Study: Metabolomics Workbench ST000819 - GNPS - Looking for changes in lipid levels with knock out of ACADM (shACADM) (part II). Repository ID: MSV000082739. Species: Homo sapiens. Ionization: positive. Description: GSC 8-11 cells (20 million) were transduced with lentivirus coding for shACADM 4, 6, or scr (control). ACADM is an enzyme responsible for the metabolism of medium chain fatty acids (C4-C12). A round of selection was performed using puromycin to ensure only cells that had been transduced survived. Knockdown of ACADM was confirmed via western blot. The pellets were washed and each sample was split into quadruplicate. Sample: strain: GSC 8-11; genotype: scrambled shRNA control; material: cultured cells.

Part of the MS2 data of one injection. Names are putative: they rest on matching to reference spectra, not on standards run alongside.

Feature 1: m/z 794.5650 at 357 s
184.073 14 C5H15NO4P+
577.517 1 C37H69O4+
578.520 10
603.538 1
604.532 2 C38H70NO4+
605.540 6
735.556 1
736.567 3
777.548 3
794.566 100 C45H81NO8P+ (precursor)
Formula only (level 4): ion C45H81NO8P+; adduct uncertain.

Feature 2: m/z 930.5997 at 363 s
653.548 100
913.574 18 C49H86O13P+ loss of NH3
930.600 21 C49H89NO13P+ (precursor)
C49H89NO13P+; most likely C49H85O13P as [M+NH4]+. No structure assigned. Class: Glycerophospholipids. Estimated probability 1.00.

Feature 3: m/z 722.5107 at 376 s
184.073 2 C5H15NO4P+
185.076 1
201.162 1
266.284 1
279.269 1 C19H35O+
282.278 1
283.279 1
359.258 28 C23H35O3+
361.270 1
362.248 1
364.261 16 C18H39NO4P+
438.298 1
482.267 2 C25H41NO6P+
575.498 1
579.524 1
581.491 11
704.495 1
722.509 100 C41H73NO7P+ (precursor)
The ion is C41H73NO7P+. Class: Glycerophospholipids. Estimated probability 1.00.

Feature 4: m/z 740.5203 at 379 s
203.179 2
269.225 1
313.274 15 C19H37O3+
330.280 2
599.500 100 C39H67O4+
740.519 48 C41H75NO8P+ (precursor)
Lipid: PE 36:4 (C41H74NO8P, [M+H]+).

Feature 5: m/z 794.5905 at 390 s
184.074 11
185.077 2
605.549 100 C39H73O4+
651.534 2
652.537 3
653.540 20
735.572 3
736.574 19
777.562 9 C42H82O10P+ loss of NH3
794.588 75 C42H85NO10P+ (precursor)
PG 36:1, C42H81O10P, [M+NH4]+; phosphatidylglycerol (or its isomer BMP) by its class-specific fragments. Only the total of carbons and double bonds is known.

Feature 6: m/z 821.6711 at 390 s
184.073 11 C5H15NO4P+
605.546 7
632.563 3
734.566 100 C40H81NO8P+ loss of C5H13N
762.588 2
763.591 8 C41H84N2O8P+ loss of C4H10
804.574 1
The ion is C45H94N2O8P+. Estimated probability 0.97.

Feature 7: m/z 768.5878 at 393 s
184.073 24 C5H15NO4P+
342.309 1
579.533 1
625.517 1
626.520 2
627.529 40
760.583 11
768.580 100 C44H83NO7P+ (precursor)
Level 3: PC O-36:4 | C44H82NO7P | [M+H]+.

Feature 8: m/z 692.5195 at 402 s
239.236 1
551.500 100 C35H67O4+
577.515 32
675.494 1
692.520 65 C37H75NO8P+ (precursor)
The ion is C37H75NO8P+. Class: Glycerophospholipids. Estimated probability 0.95.

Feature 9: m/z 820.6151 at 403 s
184.073 14 C5H15NO4P+
185.076 1
578.520 1
651.530 1
679.555 4
719.542 1
761.585 1 C46H82O6P+ loss of C2H5NO
762.588 10 C46H83O6P+•
786.593 1
820.620 100 C48H87NO7P+ (precursor)
Level 3: PC O-40:6 | C48H86NO7P | [M+H]+.

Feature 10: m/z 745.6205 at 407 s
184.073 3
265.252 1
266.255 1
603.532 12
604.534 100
C42H86N2O6P+; most likely C42H85N2O6P as [M+H]+. No structure assigned. Class: Sphingolipids. Estimated probability 0.95.

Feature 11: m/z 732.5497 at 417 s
184.073 29 C5H15NO4P+
570.568 1
591.532 100 C38H71O4+
The ion is C40H79NO8P+. Class: Glycerophospholipids. Estimated probability 0.94.

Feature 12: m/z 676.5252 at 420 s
239.237 2 C16H31O+
257.246 2 C16H33O2+
266.283 4 C18H36N+
279.267 6
282.278 1
285.242 9 C17H33O3+
313.273 91 C19H37O3+
364.261 52 C18H39NO4P+
392.291 5 C20H43NO4P+
436.281 7
438.297 2
535.507 32
658.514 4
676.524 100 C37H75NO7P+ (precursor)
Tentative: PE O-32:1 (C37H74NO7P, [M+H]+). (ether phosphatidylethanolamine)

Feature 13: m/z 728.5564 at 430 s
265.253 1
292.300 2
305.283 2
308.293 1
313.273 3 C19H37O3+
337.273 1
339.289 69 C21H39O3+
364.260 8 C18H39NO4P+
365.304 18 C23H41O3+
390.276 41 C20H41NO4P+
416.291 2
462.297 6 C23H45NO6P+
464.312 1
488.313 1
587.537 33 C39H71O3+
710.545 4 C41H77NO6P+ loss of H2O
726.226 1
728.553 100 C41H79NO7P+ (precursor)
C41H79NO7P+; most likely C41H78NO7P as [M+H]+. No structure assigned. Class: Glycerophospholipids. Estimated probability 0.95.

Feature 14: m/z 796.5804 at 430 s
184.073 15 C5H15NO4P+
654.554 1
655.563 100 C43H75O4+
The ion is C45H83NO8P+. Class: Glycerophospholipids. Estimated probability 0.97.

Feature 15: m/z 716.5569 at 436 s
265.251 1
280.299 1
293.283 2 C20H37O+
313.273 2 C19H37O3+
327.287 3
339.288 34 C21H39O3+
353.306 1
378.276 18 C19H41NO4P+
390.275 1
404.291 1
452.310 1
462.297 3 C23H45NO6P+
575.536 12 C38H71O3+
601.516 1
698.544 2 C40H77NO6P+ loss of H2O
716.554 100 C40H79NO7P+ (precursor)
C40H79NO7P+; most likely C40H78NO7P as [M+H]+. No structure assigned. Class: Glycerophospholipids. Estimated probability 0.98.

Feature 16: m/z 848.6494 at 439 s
184.073 12 C5H15NO4P+
185.077 1
605.546 1
606.552 3
707.584 1
746.567 1
747.565 3 C45H80O6P+
761.584 1
788.507 1
789.612 3 C48H86O6P+ loss of C2H5NO
790.618 23
848.649 100 C50H91NO7P+ (precursor)
ether phosphatidylcholine; PC O-42:6; C50H90NO7P; [M+H]+. Sum composition; the individual chains are not resolved.

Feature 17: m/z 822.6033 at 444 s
184.073 100 C5H15NO4P+
554.357 4 C30H53NO6P+
681.580 92 C45H77O4+
820.004 4
The ion is C47H85NO8P+. Class: Glycerophospholipids. Estimated probability 0.97.

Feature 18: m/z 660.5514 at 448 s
189.166 2
203.179 2
213.165 2
285.245 2
287.242 2
311.260 15 C22H33N+•
313.271 4
315.267 5 C22H35O+
337.276 9 C24H35N+•
339.290 11 C21H39O3+
361.271 6
363.288 5 C23H39O3+
387.288 3 C25H39O3+
389.304 15 C25H41O3+
415.320 2
625.520 44 C41H69O4+ loss of H2O + NH3
643.528 57 C41H71O5+ loss of NH3
660.551 100 C41H74NO5+ (precursor)
The ion is C41H74NO5+. Class: Glycerolipids. Estimated probability 1.00.

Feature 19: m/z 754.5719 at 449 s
279.269 1
307.299 1
363.289 18 C23H39O3+
364.261 9 C18H39NO4P+
391.320 22 C25H43O3+
392.293 10
486.298 1 C25H45NO6P+
514.327 2 C27H49NO6P+
613.553 13 C41H73O3+
736.559 1 C43H79NO6P+ loss of H2O
754.572 100 C43H81NO7P+ (precursor)
C43H81NO7P+; most likely C43H80NO7P as [M+H]+. No structure assigned. Class: Glycerophospholipids. Estimated probability 0.99.

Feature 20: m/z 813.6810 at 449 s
184.073 19 C5H15NO4P+
389.311 1
390.304 1
530.318 1
531.329 1
628.536 1
754.520 1
755.575 1
781.587 2
813.675 100 C47H94N2O6P+ (precursor)
SM 42:2;O2, C47H93N2O6P, [M+H]+; sphingomyelin by its class-specific fragments. Sum composition; the individual chains are not resolved.

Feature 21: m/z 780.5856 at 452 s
118.123 7
294.315 3 C20H40N+
307.300 4 C21H39O+
358.310 1 C24H40NO+
364.260 1
389.303 75 C25H41O3+
390.277 4
391.320 8
392.292 46 C20H43NO4P+
417.336 3
448.317 1 C23H47NO5P+
466.327 2
512.312 9 C27H47NO6P+
621.560 1
639.570 37 C43H75O3+
762.579 5
778.087 1
780.583 100 C45H83NO7P+ (precursor)
Tentative: PE O-40:5 (C45H82NO7P, [M+H]+). Sum composition; the individual chains are not resolved. (ether phosphatidylethanolamine)

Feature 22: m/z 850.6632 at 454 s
184.073 12 C5H15NO4P+
185.075 1
709.599 2
791.636 1
792.631 11
833.411 1
850.661 100 C50H93NO7P+ (precursor)
Level 3: PC O-42:5 | C50H92NO7P | [M+H]+.

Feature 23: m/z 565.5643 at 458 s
281.294 15 C18H37N2+
282.279 29 C18H36NO+
299.305 14 C18H39N2O+
309.326 14 C20H41N2+
310.310 32 C20H40NO+
327.336 16 C20H43N2O+
547.554 2 C36H71N2O+ loss of H2O
563.759 1
565.562 100 C36H73N2O2+ (precursor)
The ion is C36H73N2O2+. Class: Fatty Acyls. Estimated probability 1.00.

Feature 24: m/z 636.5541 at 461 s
177.165 1
191.178 1
239.236 1
257.244 1
271.240 5
289.251 12 C20H33O+
311.256 2
313.272 65 C19H37O3+
337.273 6 C21H37O3+
339.288 10 C21H39O3+
345.278 2
363.288 53 C23H39O3+
365.304 3
527.481 1
601.515 88 C39H69O4+ loss of H2O + NH3
619.526 49 C39H71O5+ loss of NH3
636.554 100 C39H74NO5+ (precursor)
Level 3: DG 16:0_20:3 | C39H70O5 | [M+NH4]+.

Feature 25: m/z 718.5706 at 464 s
100.114 11
184.072 21 C5H15NO4P+
265.257 5
299.256 6
313.269 28
313.284 8
321.317 7
327.289 79 C20H39O3+
341.305 21 C21H41O3+
378.270 6
392.296 43 C27H38NO+
406.306 25 C21H45NO4P+
436.279 5 C21H43NO6P+
577.527 91
603.533 100 C39H71O4+
627.582 4 C39H80O3P+ loss of CHNO4
701.474 5
Lipid PE O-35:1 (C40H80NO7P, [M+H]+); chains and positions are not fixed. Estimated probability 0.90.

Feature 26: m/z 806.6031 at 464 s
203.180 1
269.226 1
294.315 1
307.301 1
361.273 14 C23H37O3+
387.288 8 C25H39O3+
392.293 11
415.320 22 C27H43O3+
420.323 5 C22H47NO4P+
446.338 11 C24H49NO4P+
466.331 1
484.282 1 C25H43NO6P+
510.296 1
538.325 2 C29H49NO6P+
665.585 18 C45H77O3+
748.609 1
788.597 2 C47H83NO6P+ loss of H2O
806.601 100 C47H85NO7P+ (precursor)
C47H85NO7P+; most likely C47H84NO7P as [M+H]+. No structure assigned. Class: Glycerophospholipids. Estimated probability 0.98.

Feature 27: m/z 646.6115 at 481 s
250.253 1
252.268 3
262.253 12 C18H32N+
264.269 34 C18H34N+
280.265 2
282.279 6 C18H36NO+
387.288 2
598.589 4
610.590 14 C42H76NO+ loss of 2 H2O
611.539 1
628.600 100 C42H78NO2+ loss of H2O
629.550 4
646.610 32 C42H80NO3+ (precursor)
Fragments are those of a ceramide. Mass fits Cer 42:3;O2, C42H79NO3, as [M+H]+. Sum composition; the individual chains are not resolved.

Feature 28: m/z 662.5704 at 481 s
119.086 1
133.100 1
175.150 1
189.164 2
203.179 5 C15H23+
259.240 1
269.227 10 C20H29+
282.274 1
287.237 19 C20H31O+
325.321 3
341.305 92 C21H41O3+
353.350 1
359.317 1
361.273 19 C23H37O3+
627.531 38 C41H71O4+ loss of H2O + NH3
645.544 43 C41H73O5+ loss of NH3
660.454 1
662.571 100 C41H76NO5+ (precursor)
[M+NH4]+ of DG 18:0_20:4, C41H72O5 (rule-based lipid annotation).

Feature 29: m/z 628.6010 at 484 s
250.251 1
252.268 2 C17H34N+
262.252 10 C18H32N+
264.267 20 C18H34N+
279.278 1
280.263 2 C18H34NO+
282.278 3 C18H36NO+
593.534 1
598.587 2
610.587 8
628.601 100 C42H78NO2+ (precursor)
The ion is C42H78NO2+. Class: Sphingolipids. Estimated probability 0.99.
